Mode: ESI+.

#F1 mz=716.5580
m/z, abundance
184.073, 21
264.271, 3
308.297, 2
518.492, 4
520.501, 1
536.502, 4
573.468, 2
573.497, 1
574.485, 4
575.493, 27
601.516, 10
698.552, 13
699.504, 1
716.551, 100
[M+H]+ of PC O-32:2, C40H78NO7P (rule-based lipid annotation). Sum composition; the individual chains are not resolved. It comes off at 6.1 min.
Peak assignments: 184.073 C5H15NO4P+; 308.297 C20H38NO+; 518.492 C34H64NO2+; 536.502 C34H66NO3+; 573.468 C33H66O5P+; 601.516 C39H69O4+; 698.552 C40H77NO6P+ loss of H2O; 716.551 C40H79NO7P+ (precursor)

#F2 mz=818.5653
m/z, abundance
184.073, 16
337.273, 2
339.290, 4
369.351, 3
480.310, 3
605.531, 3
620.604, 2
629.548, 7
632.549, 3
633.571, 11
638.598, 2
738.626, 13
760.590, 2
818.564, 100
Precursor ion composition C47H81NO8P+; no structure assigned. It comes off at 6.1 min.
Peak assignments: 184.073 C5H15NO4P+; 337.273 C21H37O3+; 339.290 C21H39O3+; 369.351 C27H45+; 629.548 C41H73O4+; 638.598 C44H78O2+•; 818.564 C47H81NO8P+ (precursor)

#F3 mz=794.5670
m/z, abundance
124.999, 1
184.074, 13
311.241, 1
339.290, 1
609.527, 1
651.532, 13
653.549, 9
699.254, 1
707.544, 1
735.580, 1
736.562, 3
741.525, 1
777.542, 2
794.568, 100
Ion formula C45H81NO8P+; adduct and structure open. Estimated probability 0.95. It comes off at 6.2 min.
Peak assignments: 124.999 C2H6O4P+; 184.074 C5H15NO4P+; 339.290 C21H39O3+; 736.562 C43H79NO6P+ loss of C2H2O2; 741.525 C45H74O6P+ loss of 2 H2O + NH3; 777.542 C45H78O8P+ loss of NH3; 794.568 C45H81NO8P+ (precursor)

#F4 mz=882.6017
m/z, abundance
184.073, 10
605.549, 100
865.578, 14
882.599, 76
Level 3: PI 36:1 | C45H85O13P | [M+NH4]+. It comes off at 6.3 min.
Peak assignments: 605.549 C39H73O4+; 865.578 C45H86O13P+ loss of NH3; 882.599 C45H89NO13P+ (precursor)

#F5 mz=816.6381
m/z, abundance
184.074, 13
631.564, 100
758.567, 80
Unassigned. It comes off at 6.4 min.

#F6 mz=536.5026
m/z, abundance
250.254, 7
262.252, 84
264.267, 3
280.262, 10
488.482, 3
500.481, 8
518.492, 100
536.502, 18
C34H66NO3+; most likely C34H65NO3 as [M+H]+. No structure assigned. Class: Sphingolipids. Estimated probability 1.00. It comes off at 6.4 min.
Peak assignments: 250.254 C17H32N+; 262.252 C18H32N+; 280.262 C18H34NO+; 500.481 C34H62NO+ loss of 2 H2O; 518.492 C34H64NO2+ loss of H2O; 536.502 C34H66NO3+ (precursor)

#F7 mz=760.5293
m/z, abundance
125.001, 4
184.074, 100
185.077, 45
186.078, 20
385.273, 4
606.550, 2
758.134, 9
ether phosphatidylcholine; PC O-36:8; C44H74NO7P; [M+H]+. Sum composition; the individual chains are not resolved. It comes off at 6.4 min.
Peak assignments: 125.001 C2H6O4P+; 184.074 C5H15NO4P+

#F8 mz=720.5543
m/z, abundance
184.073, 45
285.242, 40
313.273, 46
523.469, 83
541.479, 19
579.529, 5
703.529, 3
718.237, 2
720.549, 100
The ion is best explained as C39H79NO8P+. It comes off at 6.5 min.
Peak assignments: 184.073 C5H15NO4P+; 285.242 C17H33O3+; 313.273 C19H37O3+; 523.469 C33H63O4+; 720.549 C39H79NO8P+ (precursor)

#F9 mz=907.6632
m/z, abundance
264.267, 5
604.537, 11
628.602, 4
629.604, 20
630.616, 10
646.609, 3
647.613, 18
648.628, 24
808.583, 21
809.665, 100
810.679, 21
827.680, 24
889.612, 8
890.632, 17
C48H95N2O11S+; most likely C48H91NO11S as [M+NH4]+. No structure assigned. Estimated probability 0.91. It comes off at 6.6 min.
Peak assignments: 630.616 C42H80NO2+; 648.628 C42H82NO3+; 810.679 C48H92NO8+ loss of H3NO3S

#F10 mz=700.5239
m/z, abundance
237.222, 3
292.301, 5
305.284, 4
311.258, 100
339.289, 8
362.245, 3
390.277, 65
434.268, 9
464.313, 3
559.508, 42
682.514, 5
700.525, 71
Ion formula C39H75NO7P+; adduct and structure open. Class: Glycerophospholipids. Estimated probability 0.99. It comes off at 6.7 min.
Peak assignments: 292.301 C20H38N+; 305.284 C21H37O+; 311.258 C19H35O3+; 339.289 C21H39O3+; 390.277 C20H41NO4P+; 434.268 C21H41NO6P+; 559.508 C37H67O3+; 682.514 C39H73NO6P+ loss of H2O; 700.525 C39H75NO7P+ (precursor)

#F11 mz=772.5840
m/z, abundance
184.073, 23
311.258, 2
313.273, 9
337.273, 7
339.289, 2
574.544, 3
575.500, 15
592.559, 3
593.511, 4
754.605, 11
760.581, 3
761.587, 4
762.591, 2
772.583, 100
The ion is best explained as C43H83NO8P+. It comes off at 6.8 min.
Peak assignments: 184.073 C5H15NO4P+; 311.258 C19H35O3+; 313.273 C19H37O3+; 337.273 C21H37O3+; 339.289 C21H39O3+; 575.500 C37H67O4+; 593.511 C37H69O5+; 772.583 C43H83NO8P+ (precursor)

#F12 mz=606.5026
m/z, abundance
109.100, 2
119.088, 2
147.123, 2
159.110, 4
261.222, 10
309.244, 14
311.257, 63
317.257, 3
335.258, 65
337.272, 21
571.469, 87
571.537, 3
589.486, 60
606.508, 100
C37H68NO5+; most likely C37H64O5 as [M+NH4]+. No structure assigned. Class: Glycerolipids. Estimated probability 0.99. It comes off at 6.8 min.
Peak assignments: 261.222 C18H29O+; 309.244 C19H33O3+; 311.257 C19H35O3+; 335.258 C21H35O3+; 337.272 C21H37O3+; 571.469 C37H63O4+ loss of H2O + NH3; 589.486 C37H65O5+ loss of NH3; 606.508 C37H68NO5+ (precursor)

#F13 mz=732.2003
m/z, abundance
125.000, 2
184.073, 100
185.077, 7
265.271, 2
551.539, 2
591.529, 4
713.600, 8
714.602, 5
Unknown. It comes off at 6.8 min.

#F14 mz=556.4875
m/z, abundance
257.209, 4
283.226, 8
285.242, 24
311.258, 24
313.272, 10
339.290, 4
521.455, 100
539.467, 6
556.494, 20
C33H66NO5+; most likely C33H62O5 as [M+NH4]+. No structure assigned. Class: Glycerolipids. Estimated probability 1.00. It comes off at 7.0 min.
Peak assignments: 283.226 C17H31O3+; 285.242 C17H33O3+; 311.258 C19H35O3+; 313.272 C19H37O3+; 339.290 C21H39O3+; 521.455 C33H61O4+ loss of H2O + NH3; 539.467 C33H63O5+ loss of NH3; 556.494 C33H66NO5+ (precursor)

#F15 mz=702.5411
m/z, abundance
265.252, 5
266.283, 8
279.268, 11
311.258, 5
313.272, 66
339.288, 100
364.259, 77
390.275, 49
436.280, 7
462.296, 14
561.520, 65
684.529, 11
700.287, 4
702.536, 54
Formula only (level 4): C39H76NO7P, [M+H]+. It comes off at 7.2 min.
Peak assignments: 265.252 C18H33O+; 266.283 C18H36N+; 279.268 C19H35O+; 311.258 C19H35O3+; 313.272 C19H37O3+; 339.288 C21H39O3+; 364.259 C18H39NO4P+; 390.275 C20H41NO4P+; 436.280 C21H43NO6P+; 462.296 C23H45NO6P+; 684.529 C39H75NO6P+ loss of H2O; 702.536 C39H77NO7P+ (precursor)

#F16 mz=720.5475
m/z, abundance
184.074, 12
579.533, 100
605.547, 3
Ion formula C39H79NO8P+; adduct and structure open. Class: Glycerophospholipids. Estimated probability 1.00. It comes off at 7.4 min.
Peak assignments: 184.074 C5H15NO4P+; 579.533 C37H71O4+

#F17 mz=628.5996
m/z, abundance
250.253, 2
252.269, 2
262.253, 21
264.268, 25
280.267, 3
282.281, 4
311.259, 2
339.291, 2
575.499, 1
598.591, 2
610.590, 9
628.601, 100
Ion formula C42H78NO2+; adduct and structure open. Class: Sphingolipids. Estimated probability 0.99. It comes off at 7.6 min.
Peak assignments: 250.253 C17H32N+; 252.269 C17H34N+; 262.253 C18H32N+; 264.268 C18H34N+; 282.281 C18H36NO+; 598.591 C41H76NO+ loss of CH2O; 610.590 C42H76NO+ loss of H2O; 628.601 C42H78NO2+ (precursor)

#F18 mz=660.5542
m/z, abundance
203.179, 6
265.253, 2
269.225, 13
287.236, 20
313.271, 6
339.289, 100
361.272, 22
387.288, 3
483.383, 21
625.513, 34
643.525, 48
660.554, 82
C41H74NO5+; most likely C41H70O5 as [M+NH4]+. No structure assigned. Class: Glycerolipids. Estimated probability 0.99. It comes off at 7.7 min.
Peak assignments: 203.179 C15H23+; 269.225 C20H29+; 287.236 C20H31O+; 339.289 C21H39O3+; 361.272 C23H37O3+; 660.554 C41H74NO5+ (precursor)

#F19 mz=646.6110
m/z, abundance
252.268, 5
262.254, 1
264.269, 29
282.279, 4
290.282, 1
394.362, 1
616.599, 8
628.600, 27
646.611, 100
ceramide; Cer 18:1;O2/24:2; C42H79NO3; [M+H]+. It comes off at 7.8 min.
Peak assignments: 252.268 C17H34N+; 264.269 C18H34N+; 282.279 C18H36NO+; 616.599 C41H78NO2+ loss of CH2O; 628.600 C42H78NO2+ loss of H2O; 646.611 C42H80NO3+ (precursor)

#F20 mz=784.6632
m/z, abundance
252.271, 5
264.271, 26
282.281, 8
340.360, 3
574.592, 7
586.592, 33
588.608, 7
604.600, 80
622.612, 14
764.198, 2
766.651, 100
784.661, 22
C46H90NO8+; most likely C46H89NO8 as [M+H]+. No structure assigned. Class: Sphingolipids. Estimated probability 1.00. It comes off at 7.9 min.
Peak assignments: 264.271 C18H34N+; 282.281 C18H36NO+; 574.592 C39H76NO+; 586.592 C40H76NO+; 588.608 C40H78NO+; 604.600 C40H78NO2+; 622.612 C40H80NO3+; 766.651 C46H88NO7+ loss of H2O; 784.661 C46H90NO8+ (precursor)

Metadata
Organism or sample type: Mus musculus
Study design: Male mice of three strains (BKS, BL6, BTBR) with wild-type or db/+ or ob/+ genotypes were fed a control diet or a 54% lard high-fat diet for about 32 weeks. Lipidomics of sciatic nerve was used to find lipid changes linked to diet-induced peripheral neuropathy.
Sample metadata: genotype: db/+ heterozygote; strain: BKS (C57BLKS/J); treatment: control diet; method: QTOF positive mode; material: sciatic nerve; time: 36 weeks of age
Data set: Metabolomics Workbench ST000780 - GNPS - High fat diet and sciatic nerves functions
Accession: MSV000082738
